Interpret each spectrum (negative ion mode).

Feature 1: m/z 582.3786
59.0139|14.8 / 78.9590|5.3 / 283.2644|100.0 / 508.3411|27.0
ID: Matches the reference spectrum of LPC 18:0: C26H54NO7P, ion [M+CH3COO]-. CE 27.5.
Peak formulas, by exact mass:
78.9590 O3P-
283.2644 C18H35O2-
508.3411 C25H51NO7P- (loss of C3H6O2)

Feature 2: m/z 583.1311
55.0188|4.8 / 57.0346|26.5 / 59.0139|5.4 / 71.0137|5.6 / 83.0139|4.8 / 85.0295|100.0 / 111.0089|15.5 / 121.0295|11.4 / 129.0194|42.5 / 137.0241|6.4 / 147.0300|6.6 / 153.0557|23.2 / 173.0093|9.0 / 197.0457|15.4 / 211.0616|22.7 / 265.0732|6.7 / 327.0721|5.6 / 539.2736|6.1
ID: Best ion formula, uncertain: C25H27O16-. (p = 0.83). CE 27.5.
Ranked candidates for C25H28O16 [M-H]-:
C=C(CC(=O)O)C(=O)OCC(COC(=O)C(=C)CC(=O)O)(COC(=O)C(=C)CC(=O)O)COC(=O)C(=C)CC(=O)O: 10%
C=C(CC(=O)OCC(COC(=O)CC(=C)C(=O)O)(COC(=O)CC(=C)C(=O)O)COC(=O)CC(=C)C(=O)O)C(=O)O: 10%
COc1cc(C(=O)OCC2OC(OC3OC=C(C(=O)O)C4CC=C(C(=O)O)C34O)C(O)C(O)C2O)cc(OC)c1O (in silico): 3%
something else: 77%
Peak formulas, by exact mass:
55.0188 C3H3O-
57.0346 C3H5O-
59.0139 C2H3O2-
71.0137 C3H3O2-
83.0139 C4H3O2-
85.0295 C4H5O2-
111.0089 C5H3O3-
121.0295 C7H5O2-
129.0194 C5H5O4-
137.0241 C7H5O3-
147.0300 C5H7O5-
153.0557 C8H9O3-
173.0093 C6H5O6-
197.0457 C9H9O5-
211.0616 C10H11O5-
327.0721 C14H15O9-

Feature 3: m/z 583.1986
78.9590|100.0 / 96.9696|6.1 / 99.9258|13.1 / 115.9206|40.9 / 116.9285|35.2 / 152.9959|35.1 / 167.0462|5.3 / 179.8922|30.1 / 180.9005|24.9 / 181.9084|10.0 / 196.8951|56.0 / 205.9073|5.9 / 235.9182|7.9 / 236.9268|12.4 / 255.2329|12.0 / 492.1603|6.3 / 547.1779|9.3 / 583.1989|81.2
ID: Not annotated. CE 27.5.

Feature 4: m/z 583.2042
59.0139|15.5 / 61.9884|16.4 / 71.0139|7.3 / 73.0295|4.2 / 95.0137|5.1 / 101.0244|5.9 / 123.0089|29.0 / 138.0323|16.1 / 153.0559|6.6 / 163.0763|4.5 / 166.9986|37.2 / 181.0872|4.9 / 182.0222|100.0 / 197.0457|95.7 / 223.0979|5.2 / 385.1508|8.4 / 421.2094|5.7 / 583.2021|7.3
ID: The ion is C27H35O14-. (p = 0.99). CE 27.5.
Peak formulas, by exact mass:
59.0139 C2H3O2-
71.0139 C3H3O2-
73.0295 C3H5O2-
95.0137 C5H3O2-
101.0244 C4H5O3-
138.0323 C7H6O3-•
153.0559 C8H9O3-
163.0763 C10H11O2-
181.0872 C10H13O3-
182.0222 C8H6O5-•
197.0457 C9H9O5-
223.0979 C12H15O4-
385.1508 C18H25O9-
583.2021 C27H35O14- precursor

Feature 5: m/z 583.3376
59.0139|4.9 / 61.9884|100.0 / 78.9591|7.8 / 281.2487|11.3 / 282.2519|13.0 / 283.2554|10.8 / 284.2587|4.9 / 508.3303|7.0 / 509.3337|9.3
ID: Unknown. CE 27.5.

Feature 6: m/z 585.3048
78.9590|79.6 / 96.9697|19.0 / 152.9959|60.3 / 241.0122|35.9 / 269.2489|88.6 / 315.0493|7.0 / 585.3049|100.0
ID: [M-H]- of LPI 17:0, C26H51O12P (rule-based lipid annotation). CE 27.5.
Peak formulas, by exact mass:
78.9590 O3P-
96.9697 H2O4P-
152.9959 C3H6O5P-
241.0122 C6H10O8P-
269.2489 C17H33O2-
315.0493 C9H16O10P-
585.3049 C26H50O12P- precursor

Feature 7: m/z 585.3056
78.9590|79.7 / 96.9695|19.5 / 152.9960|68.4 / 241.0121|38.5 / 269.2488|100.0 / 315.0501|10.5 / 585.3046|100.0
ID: Fragments are those of a lysophosphatidylinositol. Mass fits LPI 17:0, C26H51O12P, as [M-H]-. The spectrum gives chain length, not branching or attachment site. CE 27.5.
Peak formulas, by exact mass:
78.9590 O3P-
96.9695 H2O4P-
152.9960 C3H6O5P-
241.0121 C6H10O8P-
269.2488 C17H33O2-
585.3046 C26H50O12P- precursor

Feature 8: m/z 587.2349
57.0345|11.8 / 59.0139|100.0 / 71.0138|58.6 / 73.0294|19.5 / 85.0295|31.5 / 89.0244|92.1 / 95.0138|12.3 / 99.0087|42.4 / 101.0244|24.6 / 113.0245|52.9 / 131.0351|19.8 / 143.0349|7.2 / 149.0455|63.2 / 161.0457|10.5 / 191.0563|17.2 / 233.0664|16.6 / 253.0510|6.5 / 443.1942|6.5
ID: The ion is C27H39O14-. (p = 0.98). CE 27.5.
Peak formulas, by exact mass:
57.0345 C3H5O-
59.0139 C2H3O2-
71.0138 C3H3O2-
73.0294 C3H5O2-
85.0295 C4H5O2-
89.0244 C3H5O3-
95.0138 C5H3O2-
99.0087 C4H3O3-
101.0244 C4H5O3-
113.0245 C5H5O3-
131.0351 C5H7O4-
143.0349 C6H7O4-
149.0455 C5H9O5-
161.0457 C6H9O5-
191.0563 C7H11O6-
233.0664 C9H13O7-
253.0510 C15H9O4-

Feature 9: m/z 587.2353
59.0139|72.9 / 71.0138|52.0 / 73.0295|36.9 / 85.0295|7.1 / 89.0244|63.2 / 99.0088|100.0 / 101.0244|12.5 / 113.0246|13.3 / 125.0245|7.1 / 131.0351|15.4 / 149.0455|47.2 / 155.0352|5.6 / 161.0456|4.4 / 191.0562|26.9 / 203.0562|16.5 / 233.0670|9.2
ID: The ion is C27H39O14-. (p = 0.98). CE 27.5.
Peak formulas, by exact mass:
59.0139 C2H3O2-
71.0138 C3H3O2-
73.0295 C3H5O2-
85.0295 C4H5O2-
89.0244 C3H5O3-
99.0088 C4H3O3-
101.0244 C4H5O3-
113.0246 C5H5O3-
125.0245 C6H5O3-
131.0351 C5H7O4-
149.0455 C5H9O5-
155.0352 C7H7O4-
161.0456 C6H9O5-
191.0562 C7H11O6-
203.0562 C8H11O6-
233.0670 C9H13O7-

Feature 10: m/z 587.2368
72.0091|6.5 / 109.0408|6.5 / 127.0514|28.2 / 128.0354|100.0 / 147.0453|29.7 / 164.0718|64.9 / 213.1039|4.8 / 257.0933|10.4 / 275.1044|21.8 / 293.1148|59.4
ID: The ion is C28H35N4O10-. (p = 0.99). CE 27.5.
Peak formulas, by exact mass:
72.0091 C2H2NO2-
109.0408 C5H5N2O-
127.0514 C5H7N2O2-
128.0354 C5H6NO3-
147.0453 C9H7O2-
164.0718 C9H10NO2-
213.1039 C13H13N2O-
257.0933 C14H13N2O3-
275.1044 C14H15N2O4-
293.1148 C14H17N2O5-

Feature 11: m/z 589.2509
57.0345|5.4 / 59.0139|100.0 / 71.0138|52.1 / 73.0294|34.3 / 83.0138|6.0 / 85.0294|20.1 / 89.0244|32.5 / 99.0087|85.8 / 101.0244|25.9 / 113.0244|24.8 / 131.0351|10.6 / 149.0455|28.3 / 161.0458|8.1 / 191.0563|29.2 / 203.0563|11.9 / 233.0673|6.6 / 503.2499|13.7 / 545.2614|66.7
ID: C27H41O14-; most likely C27H42O14 as [M-H]-. No structure assigned. (p = 0.98). CE 27.5.
Peak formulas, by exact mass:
57.0345 C3H5O-
59.0139 C2H3O2-
71.0138 C3H3O2-
73.0294 C3H5O2-
83.0138 C4H3O2-
85.0294 C4H5O2-
89.0244 C3H5O3-
99.0087 C4H3O3-
101.0244 C4H5O3-
113.0244 C5H5O3-
131.0351 C5H7O4-
149.0455 C5H9O5-
161.0458 C6H9O5-
191.0563 C7H11O6-
203.0563 C8H11O6-
233.0673 C9H13O7-
503.2499 C24H39O11- (loss of C3H2O3)
545.2614 C26H41O12- (loss of CO2)

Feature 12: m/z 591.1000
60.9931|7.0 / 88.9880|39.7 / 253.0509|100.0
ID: Best ion formula, uncertain: C26H23O16-. (p = 0.81). CE 27.5.
Peak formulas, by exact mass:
60.9931 CHO3-
88.9880 C2HO4-
253.0509 C15H9O4-

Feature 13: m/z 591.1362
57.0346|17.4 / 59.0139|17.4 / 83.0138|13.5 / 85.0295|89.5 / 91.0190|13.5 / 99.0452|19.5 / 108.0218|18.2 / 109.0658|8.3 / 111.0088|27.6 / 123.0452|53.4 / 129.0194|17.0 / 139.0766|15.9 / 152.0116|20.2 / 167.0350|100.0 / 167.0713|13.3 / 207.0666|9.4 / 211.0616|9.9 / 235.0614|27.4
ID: C27H27O15-; most likely C27H28O15 as [M-H]-. No structure assigned. (p = 0.87). CE 27.5.
Peak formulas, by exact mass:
57.0346 C3H5O-
59.0139 C2H3O2-
83.0138 C4H3O2-
85.0295 C4H5O2-
99.0452 C5H7O2-
108.0218 C6H4O2-•
109.0658 C7H9O-
111.0088 C5H3O3-
123.0452 C7H7O2-
129.0194 C5H5O4-
139.0766 C8H11O2-
152.0116 C7H4O4-•
167.0350 C8H7O4-
167.0713 C9H11O3-
207.0666 C11H11O4-
211.0616 C10H11O5-
235.0614 C12H11O5-

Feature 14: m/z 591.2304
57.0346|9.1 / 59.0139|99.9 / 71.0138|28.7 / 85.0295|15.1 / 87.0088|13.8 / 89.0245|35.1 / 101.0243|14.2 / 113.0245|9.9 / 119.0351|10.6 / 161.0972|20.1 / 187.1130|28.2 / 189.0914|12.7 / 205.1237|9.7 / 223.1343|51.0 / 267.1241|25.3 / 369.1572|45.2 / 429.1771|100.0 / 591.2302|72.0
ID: C26H39O15-; most likely C26H40O15 as [M-H]-. No structure assigned. (p = 0.98). CE 27.5.
Peak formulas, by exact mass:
57.0346 C3H5O-
59.0139 C2H3O2-
71.0138 C3H3O2-
85.0295 C4H5O2-
87.0088 C3H3O3-
89.0245 C3H5O3-
101.0243 C4H5O3-
113.0245 C5H5O3-
119.0351 C4H7O4-
161.0972 C11H13O-
187.1130 C13H15O-
189.0914 C12H13O2-
205.1237 C13H17O2-
223.1343 C13H19O3-
267.1241 C14H19O5-
429.1771 C20H29O10-
591.2302 C26H39O15- precursor

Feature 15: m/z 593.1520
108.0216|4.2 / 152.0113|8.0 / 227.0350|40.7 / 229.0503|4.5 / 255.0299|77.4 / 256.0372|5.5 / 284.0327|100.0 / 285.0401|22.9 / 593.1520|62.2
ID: [M-H]- of kaempferol-3-O-rutinoside (C27H30O15); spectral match. CC1OC(OCC2OC(Oc3c(-c4ccc(O)cc4)oc4cc(O)cc(O)c4c3=O)C(O)C(O)C2O)C(O)C(O)C1O Could also be Kaempferol-3-O-glucosyl(1-2)rhamnoside (CC1OC(Oc2c(-c3ccc(O)cc3)oc3cc(O)cc(O)c3c2=O)C(OC2OC(CO)C(O)C(O)C2O)C(O)C1O). CE 27.5.
Peak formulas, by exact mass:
227.0350 C13H7O4-
229.0503 C13H9O4-
284.0327 C15H8O6-•
285.0401 C15H9O6-
593.1520 C27H29O15- precursor

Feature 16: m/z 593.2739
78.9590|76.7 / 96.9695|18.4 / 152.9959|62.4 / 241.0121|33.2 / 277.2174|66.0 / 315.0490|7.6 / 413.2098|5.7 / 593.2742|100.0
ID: Level 3: LPI 18:3 | C27H47O12P | [M-H]-. The chain is known only by its carbons and double bonds. CE 27.5.
Peak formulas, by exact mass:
78.9590 O3P-
96.9695 H2O4P-
152.9959 C3H6O5P-
241.0121 C6H10O8P-
277.2174 C18H29O2-
315.0490 C9H16O10P-
413.2098 C21H34O6P-
593.2742 C27H46O12P- precursor

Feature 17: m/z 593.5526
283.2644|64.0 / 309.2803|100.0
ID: The ion is C38H73O4-. (p = 0.99). CE 27.5.
Peak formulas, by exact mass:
283.2644 C18H35O2-
309.2803 C20H37O2-

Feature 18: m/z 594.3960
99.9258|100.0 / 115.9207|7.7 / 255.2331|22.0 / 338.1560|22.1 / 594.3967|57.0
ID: Unassigned. CE 27.5.

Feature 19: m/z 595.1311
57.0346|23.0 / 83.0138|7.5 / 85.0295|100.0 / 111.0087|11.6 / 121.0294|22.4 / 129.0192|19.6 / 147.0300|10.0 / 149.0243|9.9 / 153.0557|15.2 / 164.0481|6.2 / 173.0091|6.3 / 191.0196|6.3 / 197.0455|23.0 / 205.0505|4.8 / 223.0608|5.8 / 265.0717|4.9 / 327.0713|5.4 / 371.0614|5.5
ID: C26H27O16-; most likely C26H28O16 as [M-H]-. No structure assigned. (p = 0.98). CE 27.5.
Ranked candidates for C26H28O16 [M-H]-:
COc1cc(C=CC(=O)OC(C(=O)O)C(O)C(O)C(OC(=O)c2cc(OC)c(O)c(OC)c2)C(=O)O)cc(OC)c1O (in silico): 12%
something else: 88%
Peak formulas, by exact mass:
57.0346 C3H5O-
83.0138 C4H3O2-
85.0295 C4H5O2-
111.0087 C5H3O3-
121.0294 C7H5O2-
129.0192 C5H5O4-
147.0300 C5H7O5-
149.0243 C8H5O3-
153.0557 C8H9O3-
173.0091 C6H5O6-
191.0196 C6H7O7-
197.0455 C9H9O5-
205.0505 C11H9O4-
223.0608 C11H11O5-
265.0717 C13H13O6-
327.0713 C14H15O9-
371.0614 C15H15O11-

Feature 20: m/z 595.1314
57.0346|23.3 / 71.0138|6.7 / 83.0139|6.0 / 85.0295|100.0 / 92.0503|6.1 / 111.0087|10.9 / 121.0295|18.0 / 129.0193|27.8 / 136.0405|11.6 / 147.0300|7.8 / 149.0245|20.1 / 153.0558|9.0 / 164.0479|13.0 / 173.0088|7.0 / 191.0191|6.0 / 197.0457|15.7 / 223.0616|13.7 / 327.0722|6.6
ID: C26H27O16-; most likely C26H28O16 as [M-H]-. No structure assigned. (p = 0.98). CE 27.5.
Ranked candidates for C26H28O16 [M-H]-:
COc1cc(C=CC(=O)OC(C(=O)O)C(O)C(O)C(OC(=O)c2cc(OC)c(O)c(OC)c2)C(=O)O)cc(OC)c1O (in silico): 12%
something else: 88%
Peak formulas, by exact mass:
57.0346 C3H5O-
71.0138 C3H3O2-
83.0139 C4H3O2-
85.0295 C4H5O2-
111.0087 C5H3O3-
121.0295 C7H5O2-
129.0193 C5H5O4-
147.0300 C5H7O5-
149.0245 C8H5O3-
153.0558 C8H9O3-
164.0479 C9H8O3-•
173.0088 C6H5O6-
191.0191 C6H7O7-
197.0457 C9H9O5-
223.0616 C11H11O5-
327.0722 C14H15O9-

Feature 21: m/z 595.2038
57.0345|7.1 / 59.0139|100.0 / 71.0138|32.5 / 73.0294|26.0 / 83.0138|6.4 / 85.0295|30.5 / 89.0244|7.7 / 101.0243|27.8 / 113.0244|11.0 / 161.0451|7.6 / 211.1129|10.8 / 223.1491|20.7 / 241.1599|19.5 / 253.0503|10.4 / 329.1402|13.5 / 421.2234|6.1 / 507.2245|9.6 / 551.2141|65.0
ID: C28H35O14-; most likely C28H36O14 as [M-H]-. No structure assigned. (p = 0.99). CE 27.5.
Peak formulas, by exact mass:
57.0345 C3H5O-
59.0139 C2H3O2-
71.0138 C3H3O2-
73.0294 C3H5O2-
83.0138 C4H3O2-
85.0295 C4H5O2-
89.0244 C3H5O3-
101.0243 C4H5O3-
113.0244 C5H5O3-
161.0451 C6H9O5-
211.1129 C15H15O-
223.1491 C17H19-
241.1599 C17H21O-
253.0503 C15H9O4-
329.1402 C19H21O5-
507.2245 C26H35O10- (loss of C2O4)
551.2141 C27H35O12- (loss of CO2)

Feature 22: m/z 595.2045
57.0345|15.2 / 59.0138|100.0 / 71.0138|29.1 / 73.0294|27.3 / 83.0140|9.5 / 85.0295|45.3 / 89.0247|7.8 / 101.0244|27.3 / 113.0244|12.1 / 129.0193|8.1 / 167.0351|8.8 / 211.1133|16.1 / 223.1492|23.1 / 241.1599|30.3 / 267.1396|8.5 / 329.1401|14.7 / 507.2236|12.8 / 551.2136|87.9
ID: C28H35O14-; most likely C28H36O14 as [M-H]-. No structure assigned. (p = 0.99). CE 27.5.
Peak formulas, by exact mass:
57.0345 C3H5O-
59.0138 C2H3O2-
71.0138 C3H3O2-
73.0294 C3H5O2-
83.0140 C4H3O2-
85.0295 C4H5O2-
89.0247 C3H5O3-
101.0244 C4H5O3-
113.0244 C5H5O3-
129.0193 C5H5O4-
167.0351 C8H7O4-
211.1133 C15H15O-
223.1492 C17H19-
241.1599 C17H21O-
267.1396 C18H19O2-
329.1401 C19H21O5-
507.2236 C26H35O10- (loss of C2O4)
551.2136 C27H35O12- (loss of CO2)

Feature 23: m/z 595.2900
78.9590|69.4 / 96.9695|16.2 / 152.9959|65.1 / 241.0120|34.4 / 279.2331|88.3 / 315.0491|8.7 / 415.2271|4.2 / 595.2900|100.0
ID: [M-H]- of LPI 18:2, C27H49O12P (rule-based lipid annotation). CE 27.5.
Peak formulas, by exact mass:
78.9590 O3P-
96.9695 H2O4P-
152.9959 C3H6O5P-
241.0120 C6H10O8P-
279.2331 C18H31O2-
315.0491 C9H16O10P-
595.2900 C27H48O12P- precursor

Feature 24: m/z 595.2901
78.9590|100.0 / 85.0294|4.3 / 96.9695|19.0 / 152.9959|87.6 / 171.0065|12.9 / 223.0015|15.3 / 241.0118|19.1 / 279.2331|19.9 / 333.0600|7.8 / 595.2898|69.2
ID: Level 3: LPI 18:2 | C27H49O12P | [M-H]-. CE 27.5.
Peak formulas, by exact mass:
78.9590 O3P-
85.0294 C4H5O2-
96.9695 H2O4P-
152.9959 C3H6O5P-
171.0065 C3H8O6P-
223.0015 C6H8O7P-
241.0118 C6H10O8P-
279.2331 C18H31O2-
333.0600 C9H18O11P-
595.2898 C27H48O12P- precursor

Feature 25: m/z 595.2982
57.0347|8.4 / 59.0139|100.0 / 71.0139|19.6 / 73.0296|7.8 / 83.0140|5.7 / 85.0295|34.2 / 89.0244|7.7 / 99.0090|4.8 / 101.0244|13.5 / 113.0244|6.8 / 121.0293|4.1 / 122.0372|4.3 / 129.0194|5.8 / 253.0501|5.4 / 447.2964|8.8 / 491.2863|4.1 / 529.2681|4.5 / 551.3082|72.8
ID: C27H47O14-; most likely C27H48O14 as [M-H]-. No structure assigned. (p = 0.90). CE 27.5.
Peak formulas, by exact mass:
57.0347 C3H5O-
59.0139 C2H3O2-
71.0139 C3H3O2-
73.0296 C3H5O2-
83.0140 C4H3O2-
85.0295 C4H5O2-
89.0244 C3H5O3-
99.0090 C4H3O3-
101.0244 C4H5O3-
113.0244 C5H5O3-
121.0293 C7H5O2-
129.0194 C5H5O4-
253.0501 C15H9O4-
447.2964 C23H43O8-
491.2863 C24H43O10-
551.3082 C26H47O12- (loss of CO2)

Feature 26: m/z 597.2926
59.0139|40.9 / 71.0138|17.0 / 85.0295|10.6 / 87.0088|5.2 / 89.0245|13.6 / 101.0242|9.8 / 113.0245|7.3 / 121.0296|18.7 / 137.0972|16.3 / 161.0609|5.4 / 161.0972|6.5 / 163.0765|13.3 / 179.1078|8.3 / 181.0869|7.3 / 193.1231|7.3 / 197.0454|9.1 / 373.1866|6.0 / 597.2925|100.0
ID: C30H45O12-; most likely C30H46O12 as [M-H]-. No structure assigned. (p = 0.95). CE 27.5.
Peak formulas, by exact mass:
59.0139 C2H3O2-
71.0138 C3H3O2-
85.0295 C4H5O2-
87.0088 C3H3O3-
89.0245 C3H5O3-
101.0242 C4H5O3-
113.0245 C5H5O3-
121.0296 C7H5O2-
137.0972 C9H13O-
161.0609 C10H9O2-
161.0972 C11H13O-
163.0765 C10H11O2-
179.1078 C11H15O2-
181.0869 C10H13O3-
193.1231 C12H17O2-
197.0454 C9H9O5-
373.1866 C18H29O8-
597.2925 C30H45O12- precursor

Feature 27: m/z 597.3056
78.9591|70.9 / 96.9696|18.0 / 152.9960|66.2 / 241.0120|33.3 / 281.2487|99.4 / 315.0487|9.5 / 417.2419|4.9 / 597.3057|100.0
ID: [M-H]- of LPI 18:1, C27H51O12P (rule-based lipid annotation). The chain is known only by its carbons and double bonds. CE 27.5.
Peak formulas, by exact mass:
78.9591 O3P-
96.9696 H2O4P-
152.9960 C3H6O5P-
241.0120 C6H10O8P-
281.2487 C18H33O2-
315.0487 C9H16O10P-
417.2419 C21H38O6P-
597.3057 C27H50O12P- precursor

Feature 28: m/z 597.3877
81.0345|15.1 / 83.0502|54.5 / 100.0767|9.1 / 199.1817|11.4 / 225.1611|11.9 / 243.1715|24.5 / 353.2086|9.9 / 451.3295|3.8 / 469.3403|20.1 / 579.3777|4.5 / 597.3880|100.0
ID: C30H53N4O8-; most likely C30H54N4O8 as [M-H]-. No structure assigned. (p = 1.00). CE 27.5.
Ranked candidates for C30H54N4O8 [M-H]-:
O=C(O)CCCCC(=O)NCCCCCCNC(=O)CCCCC(=O)NCCCCCCNC(=O)CCCCC(=O)O (in silico): 16%
O=C(O)CCCCCNC(=O)CCCCCNC(=O)CCCCCNC(=O)CCCCCNC(=O)CCCCC(=O)O: 7%
something else: 77%
Peak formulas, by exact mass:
81.0345 C5H5O-
83.0502 C5H7O-
100.0767 C5H10NO-
199.1817 C11H23N2O-
225.1611 C12H21N2O2-
243.1715 C12H23N2O3-
353.2086 C18H29N2O5-
451.3295 C24H43N4O4-
579.3777 C30H51N4O7- (loss of H2O)
597.3880 C30H53N4O8- precursor

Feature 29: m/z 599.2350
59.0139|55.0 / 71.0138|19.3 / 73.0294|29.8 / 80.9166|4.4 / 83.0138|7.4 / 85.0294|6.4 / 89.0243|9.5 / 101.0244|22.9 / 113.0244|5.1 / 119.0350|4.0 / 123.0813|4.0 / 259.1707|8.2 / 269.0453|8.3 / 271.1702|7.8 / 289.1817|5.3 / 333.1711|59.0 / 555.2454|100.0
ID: C28H39O14- fits the precursor and fragments; [M-H]- of C28H40O14. Structure not assigned. CE 27.5.
Peak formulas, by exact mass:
59.0139 C2H3O2-
71.0138 C3H3O2-
73.0294 C3H5O2-
83.0138 C4H3O2-
85.0294 C4H5O2-
89.0243 C3H5O3-
101.0244 C4H5O3-
113.0244 C5H5O3-
119.0350 C4H7O4-
123.0813 C8H11O-
259.1707 C17H23O2-
269.0453 C15H9O5-
271.1702 C18H23O2-
289.1817 C18H25O3-
333.1711 C19H25O5-
555.2454 C27H39O12- (loss of CO2)

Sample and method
Organism listed for the study: Glycine max
Instrument: Q Exactive
Data set: Reference metabolome of Glycine max, several tissues, redundant spectra removed
